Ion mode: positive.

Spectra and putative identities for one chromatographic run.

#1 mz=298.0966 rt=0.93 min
61.011  523 = C2H5S+
69.070  209
70.065  1254
72.081  528
84.081  758
86.096  368
97.029  266 = C5H5O2+
120.081  1863
129.102  417
136.062  9999 = C5H6N5+
137.065  218
145.032  229 = C6H9O2S+
163.043  241 = C6H11O3S+
298.097  492 = C11H16N5O3S+ precursor
-> C11H15N5O3S, [M+H]+: 5'-methylthioadenosine or an isomer (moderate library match). CSCC1OC(n2cnc3c(N)ncnc32)C(O)C1O

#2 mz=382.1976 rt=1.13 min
60.045  1736 = C2H6NO+
70.065  9154 = C4H8N+
72.081  9999 = C4H10N+
74.060  5585 = C3H8NO+
84.045  1706 = C4H6NO+
84.081  3535 = C5H10N+
86.097  4963 = C5H12N+
120.081  3083 = C8H10N+
128.107  2663 = C7H14NO+
129.102  2201 = C6H13N2O+
136.076  2279 = C8H10NO+
173.129  5903 = C8H17N2O2+
182.081  2363 = C9H12NO3+
201.124  4558 = C9H17N2O3+
-> C18H28N3O6+; most likely C18H27N3O6 as [M+H]+. No structure assigned. Class: Polypeptides.
Chance of each structure for C18H27N3O6 [M+H]+: Val-Thr-Tyr, CC(C)C(N)C(=O)NC(C(=O)NC(Cc1ccc(O)cc1)C(=O)O)C(C)O 52%; Thr-Val-Tyr, CC(C)C(NC(=O)C(N)C(C)O)C(=O)NC(Cc1ccc(O)cc1)C(=O)O 3%; other 45%

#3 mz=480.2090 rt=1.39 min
70.066  8515 = C4H8N+
84.045  4118 = C4H6NO+
87.055  5273 = C3H7N2O+
102.055  7255 = C4H8NO2+
120.081  3877 = C8H10N+
155.082  3942 = C7H11N2O2+
166.086  3984 = C9H12NO2+
173.092  9999 = C7H13N2O3+
200.071  4008 = C12H10NO2+
201.087  8983 = C8H13N2O4+
221.092  4079 = C11H13N2O3+
246.076  4958 = C13H12NO4+
263.103  8207 = C13H15N2O4+
280.129  6191 = C13H18N3O4+
-> C21H30N5O8+; most likely C21H29N5O8 as [M+H]+. No structure assigned. Class: Polypeptides.
Chance of each structure for C21H29N5O8 [M+H]+: CC(N)C(=O)NC(CCC(=O)O)C(=O)NC(CC(N)=O)C(=O)NC(Cc1ccccc1)C(=O)O (in silico) 16%; CC(NC(=O)C(N)CCC(=O)O)C(=O)NC(CC(N)=O)C(=O)NC(Cc1ccccc1)C(=O)O (in silico) 5%; other 79%

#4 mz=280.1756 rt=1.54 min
70.065  8100 = C4H8N+
72.081  4934 = C4H10N+
84.045  2534 = C4H6NO+
84.081  5644 = C5H10N+
86.097  9999 = C5H12N+
110.071  1033
129.102  4375
130.086  799 = C6H12NO2+
149.075  1291
175.119  898
200.918  781
206.151  2925
218.929  823
228.913  1039
-> The ion is C12H26NO6+. Another ion of the same compound would help confirm this.

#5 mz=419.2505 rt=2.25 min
60.045  564 = C2H6NO+
70.065  1814 = C4H8N+
72.081  9999 = C4H10N+
84.081  578 = C5H10N+
86.097  1106 = C5H12N+
110.071  369
116.071  1106 = C5H10NO2+
129.102  633 = C6H13N2O+
143.082  682 = C6H11N2O2+
161.092  735 = C6H13N2O3+
171.077  1952 = C7H11N2O3+
189.087  1119 = C7H13N2O4+
231.171  2015 = C11H23N2O3+
270.145  2024 = C12H20N3O4+
-> C18H35N4O7+; most likely C18H34N4O7 as [M+H]+. No structure assigned. Class: Carboxylic acids and derivatives.
Chance of each structure for C18H34N4O7 [M+H]+: CC(C)CC(NC(=O)C(NC(=O)C(NC(=O)C(N)CO)C(C)O)C(C)C)C(=O)O 22%; CCC(C)C(NC(=O)C(NC(=O)C(NC(=O)C(N)CO)C(C)O)C(C)C)C(=O)O (in silico) 3%; other 75%

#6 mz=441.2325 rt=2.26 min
60.045  1159 = C2H6NO+
70.065  9999 = C4H8N+
72.081  2192 = C4H10N+
74.060  886 = C3H8NO+
84.045  2104 = C4H6NO+
84.081  4257 = C5H10N+
86.097  3984 = C5H12N+
102.055  1887 = C4H8NO2+
110.071  1593 = C5H8N3+
116.071  1487 = C5H10NO2+
120.081  3103 = C8H10N+
129.102  2990 = C6H13N2O+
328.147  1511
441.235  2863 = C18H34N4NaO7+ precursor
-> C18H34N4NaO7+; most likely C18H34N4O7 as [M+Na]+. No structure assigned. Class: Carboxylic acids and derivatives. Another ion of the same compound would help confirm this.

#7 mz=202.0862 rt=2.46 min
144.044  234
156.102  1183
160.076  9999 = C10H10NO+
170.060  830 = C11H8NO+
202.086  1648 = C12H12NO2+ precursor
-> The ion is C12H12NO2+. Class: Indoles and derivatives.

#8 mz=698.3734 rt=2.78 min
70.065  9999 = C4H8N+
72.081  1082 = C4H10N+
84.081  669 = C5H10N+
86.097  1459 = C5H12N+
127.087  8124 = C6H11N2O+
129.102  575 = C6H13N2O+
155.082  8378 = C7H11N2O2+
169.134  1803 = C9H17N2O+
197.129  578 = C10H17N2O2+
217.082  422 = C8H13N2O5+
252.134  3310 = C12H18N3O3+
323.208  1765
351.203  1164
438.234  610
-> C31H52N7O11+; most likely C31H51N7O11 as [M+H]+. No structure assigned. Class: Polypeptides.
Chance of each structure for C31H51N7O11 [M+H]+: CCC(C)C(NC(=O)C(CCC(=O)O)NC(=O)C(CO)NC(=O)C(NC(=O)C1CCCN1C(=O)C1CCCN1C(=O)CN)C(C)C)C(=O)O (in silico) 7%; CC(C)CC(NC(=O)C(CCC(=O)O)NC(=O)C(CO)NC(=O)C(NC(=O)C1CCCN1C(=O)C1CCCN1C(=O)CN)C(C)C)C(=O)O (in silico) 6%; other 87%

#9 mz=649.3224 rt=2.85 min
70.065  2075 = C4H8N+
72.081  709 = C4H10N+
86.097  9999 = C5H12N+
104.053  2378 = C4H10NS+
173.129  1487 = C8H17N2O2+
201.123  1886 = C9H17N2O3+
203.066  646 = C7H11N2O5+
217.137  867 = C10H21N2OS+
221.096  1377
229.119  3364 = C10H17N2O4+
298.139  3750 = C13H20N3O5+
316.150  3110 = C13H22N3O6+
383.230  1047
411.225  1009 = C19H31N4O6+
-> C27H49N6O10S+; most likely C27H48N6O10S as [M+H]+. No structure assigned.

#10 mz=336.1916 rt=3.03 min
70.065  493 = C4H8N+
72.081  380 = C4H10N+
84.081  207 = C5H10N+
86.097  6279 = C5H12N+
120.081  4108 = C8H10N+
143.118  9999 = C7H15N2O+
144.121  262
166.086  3728 = C9H12NO2+
171.113  1786 = C8H15N2O2+
-> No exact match. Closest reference: Glu-Val-Phe, CC(C)C(NC(=O)C(N)CCC(=O)O)C(=O)NC(Cc1ccccc1)C(=O)O ([M+H]+ 394.1973), shifted by -58.0055 (-C2H2O2). So [M+H]+ of C17H25N3O4. The link is tentative.

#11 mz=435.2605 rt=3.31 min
70.066  812 = C4H8N+
72.081  960 = C4H10N+
84.081  282
86.097  9999 = C5H12N+
87.100  276
120.081  760 = C8H10N+
129.102  2531 = C6H13N2O+
157.097  1329 = C7H13N2O2+
166.086  787 = C9H12NO2+
225.160  415 = C12H21N2O2+
243.134  219
270.181  576 = C13H24N3O3+
279.170  1808 = C15H23N2O3+
-> C22H35N4O5+; most likely C22H34N4O5 as [M+H]+. No structure assigned. Class: Polypeptides.
Chance of each structure for C22H34N4O5 [M+H]+: CC(C)CC(NC(=O)CNC(=O)C(N)C(C)C)C(=O)NC(Cc1ccccc1)C(=O)O (in silico) 14%; other 86%

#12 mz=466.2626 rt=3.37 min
70.066  1421
86.097  2104
126.022  9999 = C2H8NO3S+
147.117  928 = C11H15+
159.117  1433 = C12H15+
161.133  1317 = C12H17+
215.143  868
281.226  2136
295.243  951 = C22H31+
305.226  1629 = C23H29+
323.237  3364 = C23H31O+
341.248  1241 = C23H33O2+
448.252  1544 = C25H38NO4S+
466.267  1269 = C25H40NO5S+ precursor
-> Level 3: related to the [M+H-2H2O]+ ion of taurohyocholic acid, CC(CCC(=O)NCCS(=O)(=O)O)C1CCC2C3C(O)C(O)C4CC(O)CCC4(C)C3CCC12C, with -CH2 (-14.0157 Da). That gives C25H40NO5S+. The formula is firmer than the structure.

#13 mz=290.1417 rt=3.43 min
93.070  822 = C7H9+
109.101  1665 = C8H13+
132.011  2290 = C4H6NO2S+
135.080  1346 = C9H11O+
151.058  664 = C9H11S+
154.123  1609 = C9H16NO+
169.069  681 = C9H13OS+
186.149  1282 = C10H20NO2+
212.111  1761 = C11H18NOS+
230.121  704 = C11H20NO2S+
244.138  1463 = C12H22NO2S+
258.116  873 = C12H20NO3S+
273.116  3298 = C13H21O4S+
290.142  9999 = C13H24NO4S+ precursor
-> C13H24NO4S+; most likely C13H23NO4S as [M+H]+. No structure assigned. Class: Carboxylic acids and derivatives.
Chance of each structure for C13H23NO4S [M+H]+: COC(=O)CCCCCCCC1NC(C(=O)O)CS1 (in silico) 21%; other 79%

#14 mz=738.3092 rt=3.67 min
70.066  2273 = C4H8N+
72.081  702 = C4H10N+
84.045  657 = C4H6NO+
86.097  1528 = C5H12N+
120.081  9999 = C8H10N+
129.103  815 = C6H13N2O+
159.092  573 = C10H11N2+
188.071  1534 = C11H10NO2+
205.098  1127 = C11H13N2O2+
263.103  2049
306.144  595 = C15H20N3O4+
320.124  832 = C15H18N3O5+
345.156  588
433.171  613
-> C35H44N7O11+; most likely C35H43N7O11 as [M+H]+. No structure assigned.

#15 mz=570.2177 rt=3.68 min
70.066  4726 = C4H8N+
72.081  2417 = C4H10N+
86.097  7655 = C5H12N+
110.072  739
120.081  2048 = C8H10N+
184.074  4663
500.158  1064 = C25H17F3N9+
515.177  754 = C23H22F3N8O3+
516.189  6806 = C26H21F3N9+
517.190  1074
534.198  9945 = C26H23F3N9O+
535.201  2365
552.209  9999 = C26H25F3N9O2+
553.210  954
-> Formula C26H26F3N9O3 ([M+H]+), rings plus double bonds: 17. No structure assigned.

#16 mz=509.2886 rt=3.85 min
60.081  1893 = C3H10N+
72.081  2802 = C4H10N+
84.081  1492 = C5H10N+
85.029  7426 = C4H5O2+
86.097  5517 = C5H12N+
120.081  1758 = C8H10N+
123.055  1291 = C6H7N2O+
126.022  4680 = C2H8NO3S+
129.103  1244 = C6H13N2O+
144.102  1326 = C7H14NO2+
159.092  1361 = C10H11N2+
259.190  2658 = C14H27O4+
384.275  5346 = C21H38NO5+
509.289  9999 = C23H45N2O8S+ precursor
-> C23H45N2O8S+; most likely C23H44N2O8S as [M+H]+. No structure assigned. Class: Fatty Acyls.
Chance of each structure for C23H44N2O8S [M+H]+: C[N+](C)(C)CC(CC(=O)[O-])OC(=O)CCCCCCCCCCCCC(=O)NCCS(=O)(=O)O (in silico) 22%; other 78%

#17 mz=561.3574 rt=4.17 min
126.022  3447 = C2H8NO3S+
159.117  709 = C12H15+
199.148  792 = C15H19+
208.064  1153 = C7H14NO4S+
209.133  1571
213.164  834 = C16H21+
227.144  1366 = C16H19O+
227.179  629 = C17H23+
319.242  2148 = C16H35N2O2S+
337.253  5429 = C16H37N2O3S+
338.257  757
462.268  9999 = C26H40NO4S+
463.271  1831
480.278  1833 = C26H42NO5S+
-> C28H53N2O7S+; most likely C28H49NO7S as [M+NH4]+. No structure assigned.

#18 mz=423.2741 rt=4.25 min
157.102  1219
159.117  1549
185.133  1708
213.165  644
327.232  1144
333.222  652 = C24H29O+
341.249  1927 = C23H33O2+
351.233  5205 = C24H31O2+
369.244  8095 = C24H33O3+
370.247  1136
387.254  9999 = C24H35O4+
388.258  1504
405.265  7753 = C24H37O5+
406.269  646
-> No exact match. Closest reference: a known compound, CC(CCC(=O)O)C1CCC2C3C(=O)C(=O)C4CC(O)CCC4(C)C3CCC12C ([M+H]+ 405.2636), shifted by +18.0106 (+H2O). That gives C24H39O6+. The formula is firmer than the structure.

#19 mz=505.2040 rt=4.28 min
72.081  235
86.097  354
148.004  2054
199.021  229
329.173  9999 = C18H26NaO4+
329.212  347
330.177  734
487.306  1204
505.201  3491 = C24H34NaO10+ precursor
-> C24H34NaO10+; most likely C24H34O10 as [M+Na]+. No structure assigned.

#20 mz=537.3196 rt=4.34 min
60.081  2473 = C3H10N+
85.029  8915 = C4H5O2+
95.086  1078 = C7H11+
109.101  1088 = C8H13+
126.022  5995 = C2H8NO3S+
144.102  2009 = C7H14NO2+
148.004  3945
287.221  2956 = C16H31O4+
358.205  1326 = C18H32NO4S+
376.216  1034 = C18H34NO5S+
411.323  1293 = C23H43N2O4+
412.307  5703 = C23H42NO5+
502.259  1157
537.322  9999 = C25H49N2O8S+ precursor
-> C25H49N2O8S+; most likely C25H48N2O8S as [M+H]+. No structure assigned.
Chance of each structure for C25H48N2O8S [M+H]+: C[N+](C)(C)CC(CC(=O)[O-])OC(=O)CCCCCCCCCCCCCCC(=O)NCCS(=O)(=O)O (in silico) 21%; other 79%

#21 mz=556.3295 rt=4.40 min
95.085  3310 = C7H11+
126.022  9999 = C2H8NO3S+
159.117  3098 = C12H15+
161.133  2802 = C12H17+
211.148  3008 = C16H19+
253.195  5200 = C19H25+
267.210  2563 = C20H27+
269.190  4655 = C19H25O+
349.289  3630 = C26H37+
367.301  3371 = C26H39O+
377.284  8280 = C27H37O+
395.295  5932 = C27H39O2+
502.298  6996 = C29H44NO4S+
520.309  6703 = C29H46NO5S+
-> C29H50NO7S+; most likely C29H49NO7S as [M+H]+. No structure assigned. Class: Steroids and steroid derivatives.

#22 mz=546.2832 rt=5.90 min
67.055  3227 = C5H7+
79.054  2776 = C6H7+
81.070  3447 = C6H9+
91.054  3650 = C7H7+
93.070  2722 = C7H9+
95.086  5107 = C7H11+
105.070  3049 = C8H9+
107.086  2375 = C8H11+
119.086  3161 = C9H11+
133.101  1039 = C10H13+
147.117  1881 = C11H15+
203.179  2042 = C15H23+
361.274  9999 = C23H37O3+
362.278  1885
-> The ion is C26H45NO9P+. Class: Glycerophospholipids.

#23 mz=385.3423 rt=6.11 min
84.081  9999 = C5H10N+
99.044  382
105.070  856 = C8H9+
121.065  314
130.086  1161 = C6H12NO2+
147.113  727 = C6H15N2O2+
322.310  1068 = C21H40NO+
385.343  2347 = C22H45N2O3+ precursor
-> C22H45N2O3+; most likely C22H44N2O3 as [M+H]+. No structure assigned. Class: Carboxylic acids and derivatives.
Chance of each structure for C22H44N2O3 [M+H]+: 2-amino-6-(hexadecanoylamino)hexanoic acid, CCCCCCCCCCCCCCCC(=O)NCCCCC(N)C(=O)O 18%; Lys-C16:0, CCCCCCCCCCCCCCCC(=O)NC(CCCCN)C(=O)O 12%; other 70%

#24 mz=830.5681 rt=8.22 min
57.070  504 = C4H9+
71.086  883 = C5H11+
79.054  520 = C6H7+
86.097  6855 = C5H12N+
91.054  723 = C7H7+
93.070  382
95.085  516 = C7H11+
141.999  381
146.982  9999 = C2H5NaO4P+
184.074  9540
194.121  371
267.958  438
647.498  2719
771.499  652
-> The ion is C46H82NNaO8P+.

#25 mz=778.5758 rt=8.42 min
57.034  3115 = C3H5O+
57.070  9633 = C4H9+
71.086  9999 = C5H11+
79.054  648 = C6H7+
81.070  550 = C6H9+
85.101  7328 = C6H13+
93.070  593 = C7H9+
99.117  693 = C7H15+
184.073  937 = C5H15NO4P+
389.308  694
390.278  550
447.349  668 = C28H47O4+
637.557  3298 = C43H73O3+
638.559  669
-> The ion is C45H81NO7P+. Class: Glycerophospholipids.
